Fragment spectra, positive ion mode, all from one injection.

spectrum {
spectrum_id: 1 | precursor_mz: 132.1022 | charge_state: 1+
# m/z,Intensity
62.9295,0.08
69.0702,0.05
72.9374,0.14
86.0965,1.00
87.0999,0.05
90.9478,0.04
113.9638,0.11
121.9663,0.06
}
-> C6H14NO2+; most likely C6H13NO2 as [M+H]+. No structure assigned. Likely class: Carboxylic acids and derivatives. Confidence 0.96. RT 0.6 min.
Possible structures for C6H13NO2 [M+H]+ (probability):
  Leucine, CC(C)CC(N)C(=O)O (20%)
  Isoleucine, CCC(C)C(N)C(=O)O (13%)
  not listed (67%)
Peaks:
  m/z 86.0965 C5H12N+ (loss of CH2O2)
  m/z 69.0702 C5H9+ (loss of CH5NO2)

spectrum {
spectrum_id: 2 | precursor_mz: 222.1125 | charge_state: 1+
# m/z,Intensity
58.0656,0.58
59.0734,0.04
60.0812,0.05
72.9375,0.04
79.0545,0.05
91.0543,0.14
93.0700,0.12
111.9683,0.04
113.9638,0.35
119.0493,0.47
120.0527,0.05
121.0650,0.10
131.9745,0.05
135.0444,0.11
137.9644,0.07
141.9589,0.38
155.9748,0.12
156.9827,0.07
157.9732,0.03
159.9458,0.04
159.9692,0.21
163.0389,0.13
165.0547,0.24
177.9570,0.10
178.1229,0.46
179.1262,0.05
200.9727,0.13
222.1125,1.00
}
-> Ion formula C12H16NO3+; adduct and structure open. Confidence 1.00. RT 0.6 min.
Peaks:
  m/z 222.1125 C12H16NO3+ precursor
  m/z 178.1229 C11H16NO+ (loss of CO2)
  m/z 165.0547 C9H9O3+ (loss of C3H7N)
  m/z 163.0389 C9H7O3+ (loss of C3H9N)
  m/z 135.0444 C8H7O2+ (loss of C4H9NO)
  m/z 121.0650 C8H9O+
  m/z 119.0493 C8H7O+
  m/z 93.0700 C7H9+
  m/z 91.0543 C7H7+
  m/z 79.0545 C6H7+
  m/z 60.0812 C3H10N+
  m/z 58.0656 C3H8N+

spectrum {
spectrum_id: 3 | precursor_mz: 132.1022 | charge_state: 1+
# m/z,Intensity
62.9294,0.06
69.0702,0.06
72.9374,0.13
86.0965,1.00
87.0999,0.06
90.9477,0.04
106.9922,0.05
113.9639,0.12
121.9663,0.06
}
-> C6H14NO2+; most likely C6H13NO2 as [M+H]+. No structure assigned. Confidence 0.98. RT 0.1 min.
Possible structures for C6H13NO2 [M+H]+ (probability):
  Leucine, CC(C)CC(N)C(=O)O (14%)
  Isoleucine, CCC(C)C(N)C(=O)O (12%)
  Norleucine, CCCCC(N)C(=O)O (5%)
  not listed (69%)
Peaks:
  m/z 86.0965 C5H12N+ (loss of CH2O2)
  m/z 69.0702 C5H9+ (loss of CH5NO2)

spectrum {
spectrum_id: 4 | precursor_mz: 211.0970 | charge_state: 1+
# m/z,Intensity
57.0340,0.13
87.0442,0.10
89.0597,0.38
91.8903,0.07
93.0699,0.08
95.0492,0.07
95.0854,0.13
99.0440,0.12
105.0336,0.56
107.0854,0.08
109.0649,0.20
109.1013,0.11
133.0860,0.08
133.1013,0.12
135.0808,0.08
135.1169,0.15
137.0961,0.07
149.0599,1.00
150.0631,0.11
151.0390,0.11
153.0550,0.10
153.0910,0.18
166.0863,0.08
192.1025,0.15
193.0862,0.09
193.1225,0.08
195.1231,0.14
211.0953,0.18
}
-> Ion formula C11H15O4+; adduct and structure open. Confidence 0.99. RT 0.6 min.
Peaks:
  m/z 211.0953 C11H15O4+ precursor
  m/z 193.0862 C11H13O3+ (loss of H2O)
  m/z 153.0910 C9H13O2+ (loss of C2H2O2)
  m/z 153.0550 C8H9O3+ (loss of C3H6O)
  m/z 151.0390 C8H7O3+ (loss of C3H8O)
  m/z 149.0599 C9H9O2+ (loss of C2H6O2)
  m/z 137.0961 C9H13O+ (loss of C2H2O3)
  m/z 135.0808 C9H11O+ (loss of C2H4O3)
  m/z 133.1013 C10H13+ (loss of CH2O4)
  m/z 109.1013 C8H13+
  m/z 109.0649 C7H9O+
  m/z 107.0854 C8H11+
  m/z 105.0336 C7H5O+
  m/z 99.0440 C5H7O2+
  m/z 95.0854 C7H11+
  m/z 95.0492 C6H7O+
  m/z 93.0699 C7H9+
  m/z 89.0597 C4H9O2+
  m/z 87.0442 C4H7O2+
  m/z 57.0340 C3H5O+

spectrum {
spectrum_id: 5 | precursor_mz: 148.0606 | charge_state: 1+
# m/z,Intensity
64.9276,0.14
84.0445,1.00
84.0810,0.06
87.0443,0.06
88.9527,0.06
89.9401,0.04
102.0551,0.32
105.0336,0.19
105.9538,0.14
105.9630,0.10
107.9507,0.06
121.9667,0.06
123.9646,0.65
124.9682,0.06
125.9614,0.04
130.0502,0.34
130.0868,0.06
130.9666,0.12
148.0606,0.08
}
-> C5H9NO4, seen as [M+H]+; assigned to glutamic acid, NC(CCC(=O)O)C(=O)O. Confidence 0.91. RT 0.2 min.
Possible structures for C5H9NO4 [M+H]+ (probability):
  glutamic acid, NC(CCC(=O)O)C(=O)O (91%)
  not listed (9%)
Peaks:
  m/z 148.0606 C5H10NO4+ precursor
  m/z 130.0502 C5H8NO3+ (loss of H2O)
  m/z 102.0551 C4H8NO2+ (loss of CH2O2)
  m/z 87.0443 C4H7O2+ (loss of CH3NO2)
  m/z 84.0445 C4H6NO+ (loss of CH2O2 + H2O)

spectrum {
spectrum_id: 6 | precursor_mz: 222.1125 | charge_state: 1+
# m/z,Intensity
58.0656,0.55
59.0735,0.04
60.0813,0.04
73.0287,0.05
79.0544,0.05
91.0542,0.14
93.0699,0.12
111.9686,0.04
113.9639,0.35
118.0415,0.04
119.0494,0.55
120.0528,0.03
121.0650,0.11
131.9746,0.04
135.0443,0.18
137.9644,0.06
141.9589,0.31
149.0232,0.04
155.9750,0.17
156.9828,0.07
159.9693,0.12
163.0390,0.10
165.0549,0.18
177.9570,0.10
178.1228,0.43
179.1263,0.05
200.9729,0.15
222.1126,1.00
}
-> Ion formula C12H16NO3+; adduct and structure open. Confidence 1.00. RT 0.2 min.
Peaks:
  m/z 222.1126 C12H16NO3+ precursor
  m/z 178.1228 C11H16NO+ (loss of CO2)
  m/z 165.0549 C9H9O3+ (loss of C3H7N)
  m/z 163.0390 C9H7O3+ (loss of C3H9N)
  m/z 149.0232 C8H5O3+ (loss of C4H11N)
  m/z 135.0443 C8H7O2+ (loss of C4H9NO)
  m/z 121.0650 C8H9O+
  m/z 119.0494 C8H7O+
  m/z 93.0699 C7H9+
  m/z 91.0542 C7H7+
  m/z 79.0544 C6H7+
  m/z 73.0287 C3H5O2+
  m/z 60.0813 C3H10N+
  m/z 58.0656 C3H8N+

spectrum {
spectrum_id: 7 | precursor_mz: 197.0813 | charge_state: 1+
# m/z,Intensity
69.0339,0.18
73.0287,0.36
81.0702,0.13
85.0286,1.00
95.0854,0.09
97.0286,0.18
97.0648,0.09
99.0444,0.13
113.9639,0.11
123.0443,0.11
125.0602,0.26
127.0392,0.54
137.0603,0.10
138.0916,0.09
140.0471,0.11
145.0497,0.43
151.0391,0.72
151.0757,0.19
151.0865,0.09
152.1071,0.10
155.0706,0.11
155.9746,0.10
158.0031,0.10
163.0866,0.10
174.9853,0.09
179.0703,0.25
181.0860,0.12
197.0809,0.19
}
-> C10H13O4+ fits the precursor and fragments; [M+H]+ of C10H12O4. Structure not assigned. RT 0.3 min.
Peaks:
  m/z 197.0809 C10H13O4+ precursor
  m/z 179.0703 C10H11O3+ (loss of H2O)
  m/z 155.0706 C8H11O3+ (loss of C2H2O)
  m/z 151.0757 C9H11O2+ (loss of CH2O2)
  m/z 151.0391 C8H7O3+ (loss of C2H6O)
  m/z 145.0497 C6H9O4+ (loss of C4H4)
  m/z 140.0471 C7H8O3+•
  m/z 137.0603 C8H9O2+ (loss of C2H4O2)
  m/z 127.0392 C6H7O3+ (loss of C4H6O)
  m/z 125.0602 C7H9O2+ (loss of C3H4O2)
  m/z 123.0443 C7H7O2+ (loss of C3H6O2)
  m/z 99.0444 C5H7O2+ (loss of C5H6O2)
  m/z 97.0648 C6H9O+
  m/z 97.0286 C5H5O2+
  m/z 95.0854 C7H11+
  m/z 85.0286 C4H5O2+
  m/z 81.0702 C6H9+
  m/z 73.0287 C3H5O2+
  m/z 69.0339 C4H5O+

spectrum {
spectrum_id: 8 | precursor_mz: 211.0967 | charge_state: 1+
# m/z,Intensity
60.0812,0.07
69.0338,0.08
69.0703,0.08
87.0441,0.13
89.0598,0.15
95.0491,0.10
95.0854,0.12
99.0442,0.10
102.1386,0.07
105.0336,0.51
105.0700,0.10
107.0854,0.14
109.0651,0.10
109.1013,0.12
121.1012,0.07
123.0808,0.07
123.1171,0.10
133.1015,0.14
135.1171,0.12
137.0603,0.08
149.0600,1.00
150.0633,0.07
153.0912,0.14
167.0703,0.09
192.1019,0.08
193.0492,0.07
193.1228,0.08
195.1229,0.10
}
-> C11H15O4+; most likely C11H14O4 as [M+H]+. No structure assigned. Confidence 0.99. RT 1.1 min.
Possible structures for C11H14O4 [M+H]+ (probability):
  2-(2-Hydroxyethoxy)ethyl benzoate, O=C(OCCOCCO)c1ccccc1 (31%)
  2-hydroxy-2-(1-hydroxyethoxy)-1-phenylpropan-1-one, CC(O)OC(C)(O)C(=O)c1ccccc1 (3%)
  not listed (66%)
Peaks:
  m/z 167.0703 C9H11O3+ (loss of C2H4O)
  m/z 153.0912 C9H13O2+ (loss of C2H2O2)
  m/z 149.0600 C9H9O2+ (loss of C2H6O2)
  m/z 137.0603 C8H9O2+ (loss of C3H6O2)
  m/z 133.1015 C10H13+ (loss of CH2O4)
  m/z 123.1171 C9H15+ (loss of C2O4)
  m/z 123.0808 C8H11O+ (loss of C3H4O3)
  m/z 121.1012 C9H13+ (loss of C2H2O4)
  m/z 109.1013 C8H13+
  m/z 109.0651 C7H9O+
  m/z 107.0854 C8H11+
  m/z 105.0700 C8H9+
  m/z 105.0336 C7H5O+
  m/z 99.0442 C5H7O2+
  m/z 95.0854 C7H11+
  m/z 95.0491 C6H7O+
  m/z 89.0598 C4H9O2+
  m/z 87.0441 C4H7O2+
  m/z 69.0703 C5H9+
  m/z 69.0338 C4H5O+

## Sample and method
MS platform: Q Exactive
Study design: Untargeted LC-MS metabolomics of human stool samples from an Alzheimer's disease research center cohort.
Run type: blank
Project: U19 Stanford ADRC Samples
Keywords: metabolomics, stool samples
Accession: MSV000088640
